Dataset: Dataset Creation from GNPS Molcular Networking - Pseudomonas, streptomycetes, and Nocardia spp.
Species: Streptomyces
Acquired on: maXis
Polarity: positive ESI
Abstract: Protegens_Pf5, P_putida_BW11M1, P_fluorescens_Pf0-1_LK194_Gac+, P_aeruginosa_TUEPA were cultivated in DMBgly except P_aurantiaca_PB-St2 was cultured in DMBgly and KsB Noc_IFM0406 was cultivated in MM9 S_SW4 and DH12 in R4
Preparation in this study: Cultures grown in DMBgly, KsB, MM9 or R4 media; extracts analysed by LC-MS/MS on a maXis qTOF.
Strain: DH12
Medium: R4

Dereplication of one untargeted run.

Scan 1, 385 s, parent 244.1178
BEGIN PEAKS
70.0651 100% <C4H8N+>
115.0392 38% <C5H7O3+>
124.0759 31% <C7H10NO+>
71.0686 5%
212.0925 5% <C10H14NO4+ loss of CH4O>
97.0288 5% <C5H5O2+>
END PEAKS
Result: Ion C11H18NO5+, likely [M+H]+ of C11H17NO5; structure open.

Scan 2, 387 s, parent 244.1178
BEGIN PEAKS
70.0651 100% <C4H8N+>
115.0392 39% <C5H7O3+>
124.0760 34% <C7H10NO+>
212.0927 5% <C10H14NO4+ loss of CH4O>
71.0684 5%
97.0286 4% <C5H5O2+>
END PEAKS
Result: Ion C11H18NO5+, likely [M+H]+ of C11H17NO5; structure open.

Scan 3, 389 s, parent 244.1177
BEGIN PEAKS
70.0652 100% <C4H8N+>
124.0760 49% <C7H10NO+>
115.0393 36% <C5H7O3+>
71.0683 5%
212.0923 5% <C10H14NO4+ loss of CH4O>
97.0285 4% <C5H5O2+>
END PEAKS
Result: Ion C11H18NO5+, likely [M+H]+ of C11H17NO5; structure open.

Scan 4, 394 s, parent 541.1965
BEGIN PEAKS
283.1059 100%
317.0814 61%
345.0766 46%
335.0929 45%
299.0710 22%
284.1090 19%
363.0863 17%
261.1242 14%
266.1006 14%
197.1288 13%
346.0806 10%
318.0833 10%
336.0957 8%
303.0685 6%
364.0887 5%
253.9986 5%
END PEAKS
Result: No annotation.

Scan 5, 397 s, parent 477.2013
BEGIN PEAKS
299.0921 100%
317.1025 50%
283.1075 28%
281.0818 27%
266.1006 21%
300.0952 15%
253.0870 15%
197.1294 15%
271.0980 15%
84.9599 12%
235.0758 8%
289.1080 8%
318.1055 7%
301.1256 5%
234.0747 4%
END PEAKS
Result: No confident match or formula.

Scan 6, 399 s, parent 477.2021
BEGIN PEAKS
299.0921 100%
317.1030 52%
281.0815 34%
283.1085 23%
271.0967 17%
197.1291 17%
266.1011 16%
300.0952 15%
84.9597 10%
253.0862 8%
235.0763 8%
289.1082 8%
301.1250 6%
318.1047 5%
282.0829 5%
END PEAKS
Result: Unknown.

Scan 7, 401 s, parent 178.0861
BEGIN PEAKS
121.0652 100% <C8H9O+ loss of C2H3NO>
178.0868 42% <C10H12NO2+ (precursor)>
108.0810 29% <C7H10N+ loss of C3H2O2>
150.0919 18% <C9H12NO+ loss of CO>
93.0702 14% <C7H9+ loss of C3H3NO2>
91.0544 14% <C7H7+ loss of C3H5NO2>
103.0544 13% <C8H7+ loss of C2H5NO2>
70.0652 8% <C4H8N+>
151.1234 7%
138.0786 7%
56.9647 7%
122.0677 6%
136.0767 6% <C8H10NO+ loss of C2H2O>
94.0657 6% <C6H8N+ loss of C4H4O2>
135.0675 6%
134.0604 5% <C8H8NO+ loss of C2H4O>
105.0452 5%
109.0764 5%
END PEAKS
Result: The ion is C10H12NO2+.

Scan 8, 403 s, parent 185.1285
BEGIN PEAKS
86.0966 100% <C5H12N+ loss of C4H5NO2>
112.1122 25% <C7H14N+ loss of C2H3NO2>
183.0922 20%
69.0699 17% <C5H9+>
72.0446 13% <C3H6NO+>
114.0915 10% <C6H12NO+ loss of C3H5NO>
87.0993 6%
97.9687 5%
70.0650 4% <C4H8N+>
140.1069 4% <C8H14NO+ loss of CH3NO>
END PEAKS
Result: Ion C9H17N2O2+, likely [M+H]+ of C9H16N2O2; structure open.
Chance of each structure for C9H16N2O2 [M+H]+: 3-[(2S)-Butan-2-yl]-6-methylpiperazine-2,5-dione, CCC(C)C1NC(=O)C(C)NC1=O (32%); 3-methyl-6-(2-methylpropyl)piperazine-2,5-dione, CC(C)CC1NC(=O)C(C)NC1=O (7%); something else (61%)

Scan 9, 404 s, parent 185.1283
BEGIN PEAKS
86.0965 100% <C5H12N+ loss of C4H5NO2>
112.1122 26% <C7H14N+ loss of C2H3NO2>
69.0699 18% <C5H9+>
183.0924 13%
114.0918 12% <C6H12NO+ loss of C3H5NO>
72.0443 11% <C3H6NO+>
87.1000 7%
140.1074 5% <C8H14NO+ loss of CH3NO>
97.9691 5%
END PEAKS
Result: Ion C9H17N2O2+, likely [M+H]+ of C9H16N2O2; structure open.
Chance of each structure for C9H16N2O2 [M+H]+: 3-[(2S)-Butan-2-yl]-6-methylpiperazine-2,5-dione, CCC(C)C1NC(=O)C(C)NC1=O (32%); 3-methyl-6-(2-methylpropyl)piperazine-2,5-dione, CC(C)CC1NC(=O)C(C)NC1=O (7%); something else (61%)

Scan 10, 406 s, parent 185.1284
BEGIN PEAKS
86.0965 100% <C5H12N+ loss of C4H5NO2>
112.1122 26% <C7H14N+ loss of C2H3NO2>
69.0699 15% <C5H9+>
183.0916 10%
72.0446 10% <C3H6NO+>
114.0915 10% <C6H12NO+ loss of C3H5NO>
87.1000 6%
140.1072 6% <C8H14NO+ loss of CH3NO>
END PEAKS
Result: Ion C9H17N2O2+, likely [M+H]+ of C9H16N2O2; structure open.
Chance of each structure for C9H16N2O2 [M+H]+: 3-[(2S)-Butan-2-yl]-6-methylpiperazine-2,5-dione, CCC(C)C1NC(=O)C(C)NC1=O (32%); 3-methyl-6-(2-methylpropyl)piperazine-2,5-dione, CC(C)CC1NC(=O)C(C)NC1=O (7%); something else (61%)

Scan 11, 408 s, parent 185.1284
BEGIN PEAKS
86.0966 100% <C5H12N+ loss of C4H5NO2>
112.1122 28% <C7H14N+ loss of C2H3NO2>
69.0699 18% <C5H9+>
72.0443 12% <C3H6NO+>
183.0924 10%
114.0919 9% <C6H12NO+ loss of C3H5NO>
140.1074 7% <C8H14NO+ loss of CH3NO>
87.1000 6%
END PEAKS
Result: Ion C9H17N2O2+, likely [M+H]+ of C9H16N2O2; structure open.
Chance of each structure for C9H16N2O2 [M+H]+: 3-[(2S)-Butan-2-yl]-6-methylpiperazine-2,5-dione, CCC(C)C1NC(=O)C(C)NC1=O (32%); 3-methyl-6-(2-methylpropyl)piperazine-2,5-dione, CC(C)CC1NC(=O)C(C)NC1=O (7%); something else (61%)

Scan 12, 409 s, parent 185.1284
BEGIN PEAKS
86.0966 100% <C5H12N+ loss of C4H5NO2>
112.1122 23% <C7H14N+ loss of C2H3NO2>
69.0699 17% <C5H9+>
72.0445 14% <C3H6NO+>
183.0921 13%
114.0916 11% <C6H12NO+ loss of C3H5NO>
87.0998 7%
140.1070 5% <C8H14NO+ loss of CH3NO>
END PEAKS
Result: Ion C9H17N2O2+, likely [M+H]+ of C9H16N2O2; structure open. Class: Carboxylic acids and derivatives.
Chance of each structure for C9H16N2O2 [M+H]+: 3-[(2S)-Butan-2-yl]-6-methylpiperazine-2,5-dione, CCC(C)C1NC(=O)C(C)NC1=O (32%); 3-methyl-6-(2-methylpropyl)piperazine-2,5-dione, CC(C)CC1NC(=O)C(C)NC1=O (7%); something else (61%)

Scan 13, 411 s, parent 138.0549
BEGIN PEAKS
120.0447 100% <C7H6NO+ loss of H2O>
92.0496 76% <C6H6N+ loss of CH2O2>
96.0445 38% <C5H6NO+ loss of C2H2O>
138.0552 24% <C7H8NO2+ (precursor)>
65.0386 21% <C5H5+ loss of C2H3NO2>
121.0481 9%
110.0606 6% <C6H8NO+ loss of CO>
93.0530 6%
68.0495 4% <C4H6N+ loss of C3H2O2>
END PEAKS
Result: The ion is C7H8NO2+. Class: Benzene and substituted derivatives.

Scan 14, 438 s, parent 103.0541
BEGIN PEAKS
77.0387 100% <C6H5+ loss of C2H2>
103.0546 32% <C8H7+ (precursor)>
95.0494 17%
60.9862 6%
62.9823 5%
78.0425 4%
80.9931 4%
END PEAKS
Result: The ion is C8H7+.

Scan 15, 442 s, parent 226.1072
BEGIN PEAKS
70.0651 100% <C4H8N+>
121.0650 52% <C8H9O+>
101.0602 13% <C5H9O2+>
129.0543 10% <C6H9O3+ loss of C5H7NO>
97.0288 8% <C5H5O2+>
69.0332 6% <C4H5O+>
87.0440 6% <C4H7O2+>
180.1022 5% <C10H14NO2+ loss of CH2O2>
122.0680 5%
138.0910 5% <C8H12NO+ loss of C3H4O3>
71.0492 4% <C4H7O+>
71.0683 4%
END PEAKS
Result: Ion C11H16NO4+, likely [M+H]+ of C11H15NO4; structure open.

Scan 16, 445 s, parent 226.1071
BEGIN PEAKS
70.0652 100% <C4H8N+>
121.0652 25% <C8H9O+>
101.0598 14% <C5H9O2+>
129.0548 12% <C6H9O3+ loss of C5H7NO>
97.0285 11% <C5H5O2+>
69.0333 8% <C4H5O+>
87.0446 5% <C4H7O2+>
71.0684 4%
END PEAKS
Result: Ion C11H16NO4+, likely [M+H]+ of C11H15NO4; structure open.

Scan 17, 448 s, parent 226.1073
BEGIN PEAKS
70.0651 100% <C4H8N+>
121.0649 19% <C8H9O+>
101.0598 18% <C5H9O2+>
97.0284 13% <C5H5O2+>
129.0547 13% <C6H9O3+ loss of C5H7NO>
69.0334 11% <C4H5O+>
END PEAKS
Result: Ion C11H16NO4+, likely [M+H]+ of C11H15NO4; structure open.

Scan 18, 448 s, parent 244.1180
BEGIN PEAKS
70.0651 100% <C4H8N+>
129.0550 26% <C6H9O3+>
101.0599 20% <C5H9O2+>
97.0288 8% <C5H5O2+>
71.0683 5%
69.0335 4% <C4H5O+>
END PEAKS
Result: Ion C11H18NO5+, likely [M+H]+ of C11H17NO5; structure open.

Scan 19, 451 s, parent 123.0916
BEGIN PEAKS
123.0919 100% <C7H11N2+ (precursor)>
82.0653 19% <C5H8N+ loss of C2H3N>
105.0449 12%
77.0387 11% <C6H5+ loss of CH6N2>
96.0811 10% <C6H10N+ loss of HCN>
91.0545 9%
103.0545 8%
80.0495 4% <C5H6N+ loss of C2H5N>
108.0684 3% <C6H8N2+•>
95.0493 2%
93.0700 2%
121.0648 2%
81.0575 2%
84.9594 2%
67.0416 2%
106.0483 2%
69.0699 2% <C5H9+ loss of C2H2N2>
79.0547 1% <C6H7+ loss of CH4N2>
END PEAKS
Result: The ion is C7H11N2+.

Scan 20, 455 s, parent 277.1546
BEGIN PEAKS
136.0760 100% <C8H10NO+>
107.0492 56% <C7H7O+>
204.1387 40% <C13H18NO+ loss of C2H3NO2>
86.0966 38% <C5H12N+>
171.1129 17% <C8H15N2O2+>
114.0916 11% <C6H12NO+>
249.1605 10% <C14H21N2O2+ loss of CO>
137.0794 9%
232.1332 8% <C14H18NO2+ loss of CH3NO>
121.0644 7% <C8H9O+>
205.1417 7%
119.0499 6% <C8H7O+>
108.0523 6%
91.0546 5% <C7H7+>
99.9868 5%
277.1556 4% <C15H21N2O3+ (precursor)>
END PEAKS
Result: Putatively Cyclo(Tyr-Leu) (C15H20N2O3, [M+H]+): CC(C)CC1NC(=O)C(Cc2ccc(O)cc2)NC1=O Regioisomers cannot be ruled out by MS2.

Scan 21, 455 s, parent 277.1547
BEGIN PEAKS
136.0761 100% <C8H10NO+>
107.0495 52% <C7H7O+>
204.1387 34% <C13H18NO+ loss of C2H3NO2>
86.0967 33% <C5H12N+>
171.1136 15% <C8H15N2O2+>
232.1329 12% <C14H18NO2+ loss of CH3NO>
114.0917 11% <C6H12NO+>
137.0794 9%
205.1417 8%
249.1606 8% <C14H21N2O2+ loss of CO>
121.0648 7% <C8H9O+>
119.0494 7% <C8H7O+>
277.1556 6% <C15H21N2O3+ (precursor)>
72.0448 5% <C3H6NO+>
END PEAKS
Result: Putatively Cyclo(Tyr-Leu) (C15H20N2O3, [M+H]+): CC(C)CC1NC(=O)C(Cc2ccc(O)cc2)NC1=O No standard was run, so an isomer is possible.

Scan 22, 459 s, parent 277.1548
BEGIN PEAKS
136.0760 100% <C8H10NO+>
107.0493 57% <C7H7O+>
86.0966 31% <C5H12N+>
204.1389 30% <C13H18NO+ loss of C2H3NO2>
171.1131 14% <C8H15N2O2+>
114.0916 13% <C6H12NO+>
232.1337 11% <C14H18NO2+ loss of CH3NO>
137.0795 9%
249.1603 9% <C14H21N2O2+ loss of CO>
119.0490 7% <C8H7O+>
121.0649 6% <C8H9O+>
205.1421 4%
91.0548 4% <C7H7+>
END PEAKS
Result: Putatively Cyclo(Tyr-Leu) (C15H20N2O3, [M+H]+): CC(C)CC1NC(=O)C(Cc2ccc(O)cc2)NC1=O No standard was run, so an isomer is possible.

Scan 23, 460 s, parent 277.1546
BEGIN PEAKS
136.0758 100% <C8H10NO+>
107.0492 54% <C7H7O+>
204.1387 31% <C13H18NO+ loss of C2H3NO2>
86.0966 27% <C5H12N+>
171.1133 15% <C8H15N2O2+>
114.0919 13% <C6H12NO+>
249.1604 9% <C14H21N2O2+ loss of CO>
232.1337 8% <C14H18NO2+ loss of CH3NO>
137.0795 8%
121.0649 7% <C8H9O+>
205.1420 5%
119.0492 4% <C8H7O+>
277.1566 4% <C15H21N2O3+ (precursor)>
END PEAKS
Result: [M+H]+ of Cyclo(Tyr-Leu) (C15H20N2O3); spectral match. CC(C)CC1NC(=O)C(Cc2ccc(O)cc2)NC1=O Isomers are not excluded.

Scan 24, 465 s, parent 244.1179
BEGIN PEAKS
126.0553 100% <C6H8NO2+>
70.0648 17% <C4H8N+>
71.0490 15% <C4H7O+>
84.0446 12% <C4H6NO+>
244.1180 11% <C11H18NO5+ (precursor)>
212.0923 10% <C10H14NO4+ loss of CH4O>
116.0712 9% <C5H10NO2+>
127.0590 9%
158.0810 8% <C7H12NO3+ loss of C4H6O2>
99.0444 7% <C5H7O2+>
85.0289 6% <C4H5O2+>
152.0704 5% <C8H10NO2+ loss of C3H8O3>
194.0808 5% <C10H12NO3+ loss of CH6O2>
131.0698 5% <C6H11O3+>
68.0494 4% <C4H6N+>
END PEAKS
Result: Tentative composition C11H18NO5+.

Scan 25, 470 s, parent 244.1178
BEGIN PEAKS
126.0554 100% <C6H8NO2+>
71.0491 13% <C4H7O+>
84.0446 11% <C4H6NO+>
212.0919 10% <C10H14NO4+ loss of CH4O>
244.1183 10% <C11H18NO5+ (precursor)>
85.0281 9% <C4H5O2+>
70.0650 8% <C4H8N+>
116.0702 7% <C5H10NO2+>
158.0816 7% <C7H12NO3+ loss of C4H6O2>
127.0583 6%
99.0439 6% <C5H7O2+>
131.0706 6% <C6H11O3+>
152.0711 5% <C8H10NO2+ loss of C3H8O3>
END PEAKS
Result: Tentative composition C11H18NO5+.

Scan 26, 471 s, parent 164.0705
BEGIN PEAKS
164.0711 100% <C9H10NO2+ (precursor)>
121.0528 25% <C7H7NO+•>
84.9601 21%
108.0448 17% <C6H6NO+ loss of C3H4O>
146.0600 16% <C9H8NO+ loss of H2O>
149.0471 12% <C8H7NO2+•>
136.0760 11% <C8H10NO+ loss of CO>
91.0544 7% <C7H7+ loss of C2H3NO2>
120.0441 7% <C7H6NO+ loss of C2H4O>
122.0597 6% <C7H8NO+ loss of C2H2O>
122.0844 4%
106.0660 4% <C7H8N+ loss of C2H2O2>
70.0652 3%
95.0368 3% <C5H5NO+•>
112.0406 3%
96.0440 3% <C5H6NO+ loss of C4H4O>
117.0577 3% <C8H7N+•>
80.0495 3% <C5H6N+ loss of C4H4O2>
END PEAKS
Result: Ion C9H10NO2+, likely [M+H]+ of C9H9NO2; structure open.
Chance of each structure for C9H9NO2 [M+H]+: 3,4-dihydro-2H-quinolizine-1,6-dione, O=C1CCCn2c1cccc2=O (18%); 3-hydroxy-5-methyl-5,6-dihydrocyclopenta[b]pyridin-7-one, CC1CC(=O)c2ncc(O)cc21 (14%); something else (68%)

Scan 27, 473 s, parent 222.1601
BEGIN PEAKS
163.1233 100% <C10H15N2+ loss of C2H5NO>
222.1604 21% <C12H20N3O+ (precursor)>
164.1264 11%
121.0767 4% <C7H9N2+>
END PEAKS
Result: Ion C12H20N3O+, likely [M+H]+ of C12H19N3O; structure open.

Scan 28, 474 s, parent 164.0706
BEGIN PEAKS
164.0709 100% <C9H10NO2+ (precursor)>
121.0523 23% <C7H7NO+•>
146.0602 16% <C9H8NO+ loss of H2O>
108.0447 16% <C6H6NO+ loss of C3H4O>
84.9599 15%
136.0760 13% <C8H10NO+ loss of CO>
149.0475 11% <C8H7NO2+•>
122.0590 8%
91.0542 6% <C7H7+ loss of C2H3NO2>
120.0448 5% <C7H6NO+ loss of C2H4O>
106.0651 4% <C7H8N+ loss of C2H2O2>
95.0369 4% <C5H5NO+•>
96.0444 3% <C5H6NO+ loss of C4H4O>
118.0646 3% <C8H8N+ loss of CH2O2>
117.0575 2%
80.0495 2% <C5H6N+ loss of C4H4O2>
70.0654 2%
147.0632 2%
END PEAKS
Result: Ion C9H10NO2+, likely [M+H]+ of C9H9NO2; structure open.

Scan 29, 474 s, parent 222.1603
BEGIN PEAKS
163.1233 100% <C10H15N2+ loss of C2H5NO>
222.1610 19% <C12H20N3O+ (precursor)>
164.1265 11%
121.0761 5% <C7H9N2+>
END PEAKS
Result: Ion C12H20N3O+, likely [M+H]+ of C12H19N3O; structure open.
